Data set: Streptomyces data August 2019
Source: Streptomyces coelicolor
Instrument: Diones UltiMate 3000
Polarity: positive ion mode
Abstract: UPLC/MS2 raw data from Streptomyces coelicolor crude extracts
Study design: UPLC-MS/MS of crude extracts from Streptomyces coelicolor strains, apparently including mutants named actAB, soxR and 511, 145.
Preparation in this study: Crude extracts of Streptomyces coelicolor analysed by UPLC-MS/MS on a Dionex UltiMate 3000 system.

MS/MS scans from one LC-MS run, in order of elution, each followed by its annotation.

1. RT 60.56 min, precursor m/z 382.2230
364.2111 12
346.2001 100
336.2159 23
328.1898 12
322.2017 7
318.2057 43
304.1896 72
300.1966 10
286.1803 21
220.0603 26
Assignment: Ion C20H32NO6+, likely [M+H]+ of C20H31NO6; structure open. Estimated probability 0.92.
Peak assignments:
286.1803: C18H24NO2+ loss of C2H8O4
300.1966: C19H26NO2+ loss of CH6O4
304.1896: C18H26NO3+ loss of C2H6O3
318.2057: C19H28NO3+ loss of CH2O2 + H2O
322.2017: C18H28NO4+ loss of C2H4O2
328.1898: C20H26NO3+ loss of 3 H2O
336.2159: C19H30NO4+ loss of CH2O2
346.2001: C20H28NO4+ loss of 2 H2O
364.2111: C20H30NO5+ loss of H2O

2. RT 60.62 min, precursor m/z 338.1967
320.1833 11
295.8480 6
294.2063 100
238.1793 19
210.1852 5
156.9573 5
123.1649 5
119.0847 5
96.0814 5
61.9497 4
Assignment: Composition C18H28NO5+; not identified further. Estimated probability 1.00.
Peak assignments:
96.0814: C6H10N+
119.0847: C9H11+
210.1852: C13H24NO+ loss of C5H4O4
238.1793: C14H24NO2+ loss of C4H4O3
294.2063: C17H28NO3+ loss of CO2
320.1833: C18H26NO4+ loss of H2O

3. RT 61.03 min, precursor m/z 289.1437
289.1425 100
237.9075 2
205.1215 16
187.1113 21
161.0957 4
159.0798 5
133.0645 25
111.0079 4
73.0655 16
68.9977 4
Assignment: Composition C17H21O4+; not identified further. Estimated probability 0.99.
Peak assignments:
68.9977: C3HO2+
73.0655: C4H9O+
111.0079: C5H3O3+ loss of C12H18O
133.0645: C9H9O+ loss of C8H12O3
159.0798: C11H11O+ loss of C6H10O3
161.0957: C11H13O+ loss of C6H8O3
187.1113: C13H15O+ loss of C4H6O3
205.1215: C13H17O2+ loss of C4H4O2
289.1425: C17H21O4+ precursor

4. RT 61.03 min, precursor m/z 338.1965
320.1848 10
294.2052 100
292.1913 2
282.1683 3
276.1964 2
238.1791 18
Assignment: Composition C18H28NO5+; not identified further. Estimated probability 1.00.
Peak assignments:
238.1791: C14H24NO2+ loss of C4H4O3
294.2052: C17H28NO3+ loss of CO2
320.1848: C18H26NO4+ loss of H2O

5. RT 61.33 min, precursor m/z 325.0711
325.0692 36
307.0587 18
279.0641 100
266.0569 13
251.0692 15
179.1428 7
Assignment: Composition C18H13O6+; not identified further. Estimated probability 1.00.
Peak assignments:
251.0692: C16H11O3+ loss of C2H2O3
266.0569: C16H10O4+•
279.0641: C17H11O4+ loss of CH2O2
307.0587: C18H11O5+ loss of H2O
325.0692: C18H13O6+ precursor
Possible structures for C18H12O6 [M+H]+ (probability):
0.30 Fluostatin C, CC12OC1C(O)c1c(cc(O)c3c1C(=O)c1cccc(O)c1-3)C2=O
0.70 not listed

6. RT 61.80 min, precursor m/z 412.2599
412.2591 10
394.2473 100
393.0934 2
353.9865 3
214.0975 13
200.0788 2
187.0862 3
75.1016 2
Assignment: C24H34N3O3+ fits the precursor and fragments; [M+H]+ of C24H33N3O3. Structure not assigned.
Peak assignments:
214.0975: C12H12N3O+ loss of C12H22O2
394.2473: C24H32N3O2+ loss of H2O
412.2591: C24H34N3O3+ precursor

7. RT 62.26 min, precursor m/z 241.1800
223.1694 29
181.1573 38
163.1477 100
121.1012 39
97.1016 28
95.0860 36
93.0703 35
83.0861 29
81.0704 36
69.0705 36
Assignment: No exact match. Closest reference: 12-Hydroxy lauric acid, O=C(O)CCCCCCCCCCCO ([M+H-H2O]+ 199.1693), shifted by +42.0106 (+C2H2O). That gives C14H25O3+. Most simply an acetyl group added, position undetermined. The scaffold is a hypothesis.
Peak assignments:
69.0705: C5H9+ loss of C9H16O3
81.0704: C6H9+ loss of C8H16O3
83.0861: C6H11+ loss of C8H14O3
93.0703: C7H9+ loss of C7H16O3
95.0860: C7H11+ loss of C7H14O3
97.1016: C7H13+ loss of C7H12O3
121.1012: C9H13+ loss of C5H12O3
163.1477: C12H19+ loss of C2H6O3
181.1573: C12H21O+ loss of C2H4O2
223.1694: C14H23O2+ loss of H2O

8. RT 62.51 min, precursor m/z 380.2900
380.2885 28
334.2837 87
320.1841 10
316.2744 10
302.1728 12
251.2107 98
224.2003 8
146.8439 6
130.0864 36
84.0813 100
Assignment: Ion C21H38N3O3+, likely [M+H]+ of C21H37N3O3; structure open. Likely class: Carboxylic acids and derivatives. Estimated probability 0.88.
Peak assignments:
84.0813: C5H10N+
130.0864: C6H12NO2+
224.2003: C14H26NO+ loss of C7H12N2O2
251.2107: C15H27N2O+ loss of C6H11NO2
316.2744: C20H34N3+ loss of CH2O2 + H2O
334.2837: C20H36N3O+ loss of CH2O2
380.2885: C21H38N3O3+ precursor
Possible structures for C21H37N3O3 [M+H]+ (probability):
0.15 NC(CCCCNC(=O)CCCCCCCCCCn1cccc1)C(=O)O (in silico)
0.04 CC1(C)NC2CCC(C2)C(=O)C2(NCCCCC(N)C(=O)O)CCCC1C2
0.04 His-C15:0, CCCCCCCCCCCCCCC(=O)NC(Cc1ncc[nH]1)C(=O)O
0.03 NCCCCC(NC(=O)CCCCCCCCCCn1cccc1)C(=O)O (in silico)
0.74 not listed

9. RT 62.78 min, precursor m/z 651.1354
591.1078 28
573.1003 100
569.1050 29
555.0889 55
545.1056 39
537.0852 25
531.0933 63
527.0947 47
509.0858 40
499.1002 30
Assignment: Ion C32H27O15+, likely [M+H]+ of C32H26O15; structure open. Estimated probability 0.98.
Peak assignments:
499.1002: C28H19O9+ loss of C4H8O6
509.0858: C29H17O9+ loss of C3H10O6
527.0947: C29H19O10+ loss of C3H8O5
531.0933: C28H19O11+ loss of C4H8O4
537.0852: C23H21O15+ loss of C9H6
545.1056: C29H21O11+ loss of C3H6O4
555.0889: C30H19O11+ loss of C2H8O4
569.1050: C31H21O11+ loss of CH6O4
573.1003: C30H21O12+ loss of C2H6O3

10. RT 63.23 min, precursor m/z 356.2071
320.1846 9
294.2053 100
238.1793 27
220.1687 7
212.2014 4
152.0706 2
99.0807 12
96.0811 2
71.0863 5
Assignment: Composition C18H30NO6+; not identified further. Estimated probability 0.95.
Peak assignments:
71.0863: C5H11+
99.0807: C6H11O+
220.1687: C14H22NO+ loss of C4H8O5
238.1793: C14H24NO2+ loss of C4H6O4
294.2053: C17H28NO3+ loss of CH2O3
320.1846: C18H26NO4+ loss of 2 H2O

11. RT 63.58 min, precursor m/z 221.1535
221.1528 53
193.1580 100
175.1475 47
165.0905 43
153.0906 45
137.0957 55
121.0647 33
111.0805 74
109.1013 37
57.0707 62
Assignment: Composition C14H21O2+; not identified further. Estimated probability 1.00.
Peak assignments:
57.0707: C4H9+ loss of C10H12O2
109.1013: C8H13+ loss of C6H8O2
111.0805: C7H11O+ loss of C7H10O
121.0647: C8H9O+ loss of C6H12O
137.0957: C9H13O+ loss of C5H8O
153.0906: C9H13O2+ loss of C5H8
165.0905: C10H13O2+ loss of C4H8
175.1475: C13H19+ loss of CH2O2
193.1580: C13H21O+ loss of CO
221.1528: C14H21O2+ precursor

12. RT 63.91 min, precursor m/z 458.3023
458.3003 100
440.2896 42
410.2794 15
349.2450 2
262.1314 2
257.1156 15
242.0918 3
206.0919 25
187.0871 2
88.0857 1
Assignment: Composition C26H40N3O4+; not identified further. Estimated probability 0.98.
Peak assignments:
206.0919: C10H12N3O2+
242.0918: C13H12N3O2+
410.2794: C25H36N3O2+ loss of CH4O2
440.2896: C26H38N3O3+ loss of H2O
458.3003: C26H40N3O4+ precursor

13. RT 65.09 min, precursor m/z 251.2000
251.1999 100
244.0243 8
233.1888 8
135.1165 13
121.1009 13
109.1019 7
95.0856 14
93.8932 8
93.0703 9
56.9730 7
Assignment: Composition C16H27O2+; not identified further. Estimated probability 1.00.
Peak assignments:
93.0703: C7H9+ loss of C9H18O2
95.0856: C7H11+ loss of C9H16O2
109.1019: C8H13+ loss of C8H14O2
121.1009: C9H13+ loss of C7H14O2
135.1165: C10H15+ loss of C6H12O2
233.1888: C16H25O+ loss of H2O
251.1999: C16H27O2+ precursor

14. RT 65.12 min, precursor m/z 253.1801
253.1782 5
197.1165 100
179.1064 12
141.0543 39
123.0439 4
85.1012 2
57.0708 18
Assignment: Ion C15H25O3+, likely [M+H]+ of C15H24O3; structure open. Estimated probability 0.93.
Peak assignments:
57.0708: C4H9+ loss of C11H16O3
141.0543: C7H9O3+ loss of C8H16
179.1064: C11H15O2+ loss of C4H10O
197.1165: C11H17O3+ loss of C4H8
253.1782: C15H25O3+ precursor
Possible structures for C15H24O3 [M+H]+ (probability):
0.09 5,7-ditert-butyl-8-oxabicyclo[3.2.1]octane-3,6-dione, CC(C)(C)C1C(=O)C2(C(C)(C)C)CC(=O)CC1O2
0.04 CC(C)(C)CC(=O)C=CC=CC(=O)OC(C)(C)C (in silico)
0.87 not listed

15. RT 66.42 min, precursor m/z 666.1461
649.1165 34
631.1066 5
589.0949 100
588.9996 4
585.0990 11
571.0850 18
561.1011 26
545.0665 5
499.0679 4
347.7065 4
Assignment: Ion C32H28NO15+, likely [M+NH4]+ of C32H24O15; structure open. Estimated probability 0.97.
Peak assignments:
561.1011: C29H21O12+ loss of C3H7NO3
571.0850: C30H19O12+ loss of C2H9NO3
585.0990: C31H21O12+ loss of CH7NO3
589.0949: C30H21O13+ loss of C2H7NO2
631.1066: C32H23O14+ loss of H2O + NH3
649.1165: C32H25O15+ loss of NH3

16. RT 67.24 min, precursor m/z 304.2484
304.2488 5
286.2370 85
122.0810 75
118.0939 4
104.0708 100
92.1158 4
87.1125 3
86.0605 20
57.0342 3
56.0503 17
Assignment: Ion C16H34NO4+, likely [M+H]+ of C16H33NO4; structure open. Likely class: Fatty Acyls. Estimated probability 0.99.
Peak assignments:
56.0503: C3H6N+
86.0605: C4H8NO+
104.0708: C4H10NO2+
122.0810: C4H12NO3+ loss of C12H22O
286.2370: C16H32NO3+ loss of H2O
304.2488: C16H34NO4+ precursor
Possible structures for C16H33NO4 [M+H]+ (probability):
0.08 [2-amino-3-hydroxy-2-(hydroxymethyl)propyl] dodecanoate, CCCCCCCCCCCC(=O)OCC(N)(CO)CO
0.04 N-[1,3-dihydroxy-2-(hydroxymethyl)propan-2-yl]dodecanamide, CCCCCCCCCCCC(=O)NC(CO)(CO)CO
0.88 not listed

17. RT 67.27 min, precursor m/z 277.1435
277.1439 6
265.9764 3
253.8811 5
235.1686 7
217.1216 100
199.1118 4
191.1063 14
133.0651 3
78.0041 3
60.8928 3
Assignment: Composition C16H21O4+; not identified further. Estimated probability 0.94.
Peak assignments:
191.1063: C12H15O2+ loss of C4H6O2
217.1216: C14H17O2+ loss of C2H4O2
277.1439: C16H21O4+ precursor
Possible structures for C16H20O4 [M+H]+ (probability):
0.15 2S,3S-acetylpterosin C, CC(=O)OCCc1c(C)cc2c(c1C)C(=O)C(C)C2O
0.03 [(3S,4S)-1-oxo-3-pentyl-3,4-dihydroisochromen-4-yl] acetate, CCCCCC1OC(=O)c2ccccc2C1OC(C)=O
0.82 not listed

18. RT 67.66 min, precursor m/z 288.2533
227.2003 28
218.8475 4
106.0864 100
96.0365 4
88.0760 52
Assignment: [M+H]+ of C16H33NO3: Lauryl diethanolamide, CCCCCCCCCCCC(=O)N(CCO)CCO, or an isomer much like it. Likely class: Fatty Acyls. Estimated probability 0.99.
Peak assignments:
88.0760: C4H10NO+
106.0864: C4H12NO2+ loss of C12H22O
227.2003: C14H27O2+ loss of C2H7NO
Possible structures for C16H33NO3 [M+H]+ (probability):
0.16 Lauryl diethanolamide, CCCCCCCCCCCC(=O)N(CCO)CCO
0.84 not listed

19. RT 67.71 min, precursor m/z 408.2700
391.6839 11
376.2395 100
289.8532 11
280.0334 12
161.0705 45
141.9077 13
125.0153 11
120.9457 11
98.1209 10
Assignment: No confident match or formula.

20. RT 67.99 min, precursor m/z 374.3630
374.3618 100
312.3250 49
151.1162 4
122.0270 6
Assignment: Composition C22H48NO3+; not identified further. Estimated probability 0.95.
Peak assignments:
312.3250: C20H42NO+ loss of C2H6O2
374.3618: C22H48NO3+ precursor

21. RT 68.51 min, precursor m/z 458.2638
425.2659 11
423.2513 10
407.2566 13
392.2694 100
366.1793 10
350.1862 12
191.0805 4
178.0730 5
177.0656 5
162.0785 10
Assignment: No annotation.

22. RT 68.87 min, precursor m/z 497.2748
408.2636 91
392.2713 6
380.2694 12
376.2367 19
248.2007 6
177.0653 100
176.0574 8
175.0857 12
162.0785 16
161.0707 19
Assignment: Unassigned.

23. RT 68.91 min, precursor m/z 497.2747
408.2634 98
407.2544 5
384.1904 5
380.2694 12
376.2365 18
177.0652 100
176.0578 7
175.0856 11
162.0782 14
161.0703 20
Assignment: Unknown.

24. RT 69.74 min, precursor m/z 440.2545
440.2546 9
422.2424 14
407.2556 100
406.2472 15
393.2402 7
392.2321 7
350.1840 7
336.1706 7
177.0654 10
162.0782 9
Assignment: Formula only (level 4): C25H33N3O4, [M+H]+.
Peak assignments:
177.0654: C9H9N2O2+
336.1706: C20H22N3O2+ loss of C5H12O2
350.1840: C21H24N3O2+ loss of C4H10O2
392.2321: C24H30N3O2+ loss of CH4O2
422.2424: C25H32N3O3+ loss of H2O
440.2546: C25H34N3O4+ precursor

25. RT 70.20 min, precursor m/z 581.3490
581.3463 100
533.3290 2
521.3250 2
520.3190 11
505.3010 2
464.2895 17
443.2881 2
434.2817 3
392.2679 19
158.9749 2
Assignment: No confident match or formula.

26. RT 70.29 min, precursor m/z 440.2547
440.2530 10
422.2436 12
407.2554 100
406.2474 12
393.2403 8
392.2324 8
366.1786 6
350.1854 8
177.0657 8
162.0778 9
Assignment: Level 4: C25H33N3O4 | [M+H]+.
Peak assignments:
177.0657: C9H9N2O2+
350.1854: C21H24N3O2+ loss of C4H10O2
366.1786: C21H24N3O3+ loss of C4H10O
392.2324: C24H30N3O2+ loss of CH4O2
422.2436: C25H32N3O3+ loss of H2O
440.2530: C25H34N3O4+ precursor

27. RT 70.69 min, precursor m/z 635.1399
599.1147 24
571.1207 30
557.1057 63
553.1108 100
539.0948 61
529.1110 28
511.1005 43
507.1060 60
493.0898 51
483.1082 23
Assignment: Ion C32H27O14+, likely [M+H]+ of C32H26O14; structure open. Estimated probability 1.00.
Peak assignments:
483.1082: C28H19O8+ loss of C4H8O6
493.0898: C29H17O8+ loss of C3H10O6
507.1060: C30H19O8+ loss of C2H8O6
511.1005: C29H19O9+ loss of C3H8O5
529.1110: C29H21O10+ loss of C3H6O4
539.0948: C30H19O10+ loss of C2H8O4
553.1108: C31H21O10+ loss of CH6O4
557.1057: C30H21O11+ loss of C2H6O3
571.1207: C31H23O11+ loss of CH2O2 + H2O
599.1147: C32H23O12+ loss of 2 H2O
Possible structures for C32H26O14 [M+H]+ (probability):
0.30 Actinorhodin, CC1OC(CC(=O)O)Cc2c1c(O)c1c(O)c(-c3cc(=O)c4c(=O)c5c(c(=O)c=4c3=O)C(C)OC(CC(=O)O)C5)cc(O)c1c2O
0.08 CC1OC(CC(=O)O)Cc2c1c(O)c1c(O)cc(-c3cc(=O)c4c(=O)c5c(c(=O)c=4c3=O)CC(CC(=O)O)OC5C)c(O)c1c2O
0.05 CC1OC(CC(=O)O)Cc2c1c(O)c1c(O)cc(-c3cc(=O)c4c(=O)c5c(c(=O)c=4c3=O)C(C)OC(CC(=O)O)C5)c(O)c1c2O
0.57 not listed

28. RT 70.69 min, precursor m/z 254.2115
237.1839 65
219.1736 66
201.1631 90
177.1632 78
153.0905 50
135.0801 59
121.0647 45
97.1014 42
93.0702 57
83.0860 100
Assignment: Composition C15H28NO2+; not identified further. Estimated probability 0.99.
Peak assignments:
83.0860: C6H11+ loss of C9H17NO2
93.0702: C7H9+ loss of C8H19NO2
97.1014: C7H13+ loss of C8H15NO2
121.0647: C8H9O+ loss of C7H19NO
135.0801: C9H11O+ loss of C6H17NO
153.0905: C9H13O2+ loss of C6H15N
177.1632: C13H21+ loss of C2H7NO2
201.1631: C15H21+ loss of 2 H2O + NH3
219.1736: C15H23O+ loss of H2O + NH3
237.1839: C15H25O2+ loss of NH3

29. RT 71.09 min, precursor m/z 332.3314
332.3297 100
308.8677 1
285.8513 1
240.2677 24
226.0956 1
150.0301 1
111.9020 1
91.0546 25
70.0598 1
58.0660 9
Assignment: [M]+ of C23H42N: Benzyl-dimethyl-tetradecylammonium, CCCCCCCCCCCCCC[N+](C)(C)Cc1ccccc1, or an isomer much like it. Likely class: Benzene and substituted derivatives. Estimated probability 0.96.
Peak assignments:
58.0660: C3H8N+
91.0546: C7H7+
240.2677: C16H34N+ loss of C7H8
332.3297: C23H42N+ precursor
Possible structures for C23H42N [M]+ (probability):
0.96 Benzyl-dimethyl-tetradecylammonium, CCCCCCCCCCCCCC[N+](C)(C)Cc1ccccc1
0.04 not listed

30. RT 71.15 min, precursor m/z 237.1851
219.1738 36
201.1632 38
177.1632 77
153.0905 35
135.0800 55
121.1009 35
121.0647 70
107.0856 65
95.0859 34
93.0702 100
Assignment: Composition C15H25O2+; not identified further. Estimated probability 1.00.
Peak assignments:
93.0702: C7H9+ loss of C8H16O2
95.0859: C7H11+ loss of C8H14O2
107.0856: C8H11+ loss of C7H14O2
121.0647: C8H9O+ loss of C7H16O
121.1009: C9H13+ loss of C6H12O2
135.0800: C9H11O+ loss of C6H14O
153.0905: C9H13O2+ loss of C6H12
177.1632: C13H21+ loss of C2H4O2
201.1632: C15H21+ loss of 2 H2O
219.1738: C15H23O+ loss of H2O
